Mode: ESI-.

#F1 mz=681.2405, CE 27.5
519.187 19 = C26H31O11-; 357.135 69 = C20H21O6-; 342.110 8; 151.040 100 = C8H7O3-; 136.016 15 = C7H4O3-•
Which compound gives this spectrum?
C32H41O16-; most likely C32H42O16 as [M-H]-. No structure assigned. Likely class: Lignan glycosides.
Structure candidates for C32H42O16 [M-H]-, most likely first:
Pinoresinol diglucoside, COc1cc(C2OCC3C(c4ccc(OC5OC(CO)C(O)C(O)C5O)c(OC)c4)OCC23)ccc1OC1OC(CO)C(O)C(O)C1O: 0.20
COc1cc(C2OCC3C(c4ccc(OC5OC(CO)C(O)C(O)C5OC5OC(CO)C(O)C(O)C5O)c(OC)c4)OCC23)ccc1O: 0.11
not listed: 0.69

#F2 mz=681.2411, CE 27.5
681.245 7 = C32H41O16- precursor; 519.188 72 = C26H31O11-; 339.125 11 = C20H19O5-; 324.099 5; 323.093 3; 294.091 8; 179.056 59 = C6H11O6-; 161.046 8 = C6H9O5-; 143.035 6 = C6H7O4-; 119.035 34 = C4H7O4-; 113.024 26 = C5H5O3-; 101.024 33 = C4H5O3-; 96.960 13; 89.024 100 = C3H5O3-; 85.029 6 = C4H5O2-; 71.014 50 = C3H3O2-; 59.014 87 = C2H3O2-
What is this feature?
C32H41O16-; most likely C32H42O16 as [M-H]-. No structure assigned.

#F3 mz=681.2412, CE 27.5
681.242 56 = C32H41O16- precursor; 633.218 4; 485.167 85 = C22H29O12-; 421.187 5 = C22H29O8-; 371.113 4 = C20H19O7-; 223.062 26 = C11H11O5-; 208.038 3; 205.051 100 = C11H9O4-; 195.067 10 = C10H11O4-; 190.027 39 = C10H6O4-•; 180.042 4; 179.071 5 = C10H11O3-; 165.056 56 = C9H9O3-; 164.048 21 = C9H8O3-•; 150.032 35 = C8H6O3-•; 149.025 11 = C8H5O3-; 101.024 4; 71.014 4 = C3H3O2-
Best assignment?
C32H41O16-; most likely C32H42O16 as [M-H]-. No structure assigned.

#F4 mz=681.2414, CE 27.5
681.241 56 = C32H41O16- precursor; 485.167 87 = C22H29O12-; 421.187 11 = C22H29O8-; 371.114 7 = C20H19O7-; 223.061 27 = C11H11O5-; 208.038 4; 205.051 100 = C11H9O4-; 195.066 14 = C10H11O4-; 190.027 39 = C10H6O4-•; 180.043 5; 179.071 4 = C10H11O3-; 165.056 55 = C9H9O3-; 164.048 25 = C9H8O3-•; 150.032 39 = C8H6O3-•; 149.024 12 = C8H5O3-; 101.024 4; 71.014 4 = C3H3O2-
Which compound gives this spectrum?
C32H41O16-; most likely C32H42O16 as [M-H]-. No structure assigned.

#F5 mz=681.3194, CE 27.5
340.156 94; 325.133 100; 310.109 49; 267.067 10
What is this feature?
Unassigned.

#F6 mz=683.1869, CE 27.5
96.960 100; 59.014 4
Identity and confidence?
Unknown.

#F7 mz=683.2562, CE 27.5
683.259 88 = C32H43O16- precursor; 665.248 19 = C32H41O15- loss of H2O; 653.248 17 = C31H41O15- loss of CH2O; 635.237 25 = C31H39O14- loss of CH4O2; 623.254 21; 521.204 14 = C26H33O11-; 487.183 13 = C22H31O12-; 421.150 17 = C21H25O9-; 373.129 53 = C20H21O7-; 341.103 7 = C19H17O6-; 329.140 45 = C19H21O5-; 225.113 15 = C12H17O4-; 225.077 38 = C11H13O5-; 223.063 6; 205.051 14 = C11H9O4-; 195.066 29 = C10H11O4-; 181.051 94 = C9H9O4-; 166.027 64 = C8H6O4-•; 165.056 100 = C9H9O3-; 164.048 8; 151.040 7 = C8H7O3-; 150.032 66 = C8H6O3-•; 149.024 14 = C8H5O3-; 101.024 8 = C4H5O3-; 96.960 32; 89.024 23 = C3H5O3-; 71.014 15 = C3H3O2-; 59.014 47 = C2H3O2-
What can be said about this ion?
C32H43O16-; most likely C32H44O16 as [M-H]-. No structure assigned.

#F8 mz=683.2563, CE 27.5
683.252 21 = C32H43O16- precursor; 665.243 12 = C32H41O15- loss of H2O; 469.172 9 = C22H29O11-; 377.124 8 = C19H21O8-; 329.103 4; 223.061 7 = C11H11O5-; 205.050 15 = C11H9O4-; 195.066 24 = C10H11O4-; 181.051 100 = C9H9O4-; 180.042 4; 166.027 66 = C8H6O4-•; 165.056 46 = C9H9O3-; 164.048 7; 161.046 7 = C6H9O5-; 151.004 11; 150.032 23 = C8H6O3-•; 113.024 7 = C5H5O3-; 101.024 9 = C4H5O3-; 96.960 3; 89.024 10 = C3H5O3-; 71.014 7 = C3H3O2-; 59.014 31 = C2H3O2-
What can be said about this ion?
C32H43O16-; most likely C32H44O16 as [M-H]-. No structure assigned.

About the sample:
Species named by the depositors: Coptis chinensis
MS platform: Q Exactive
Title: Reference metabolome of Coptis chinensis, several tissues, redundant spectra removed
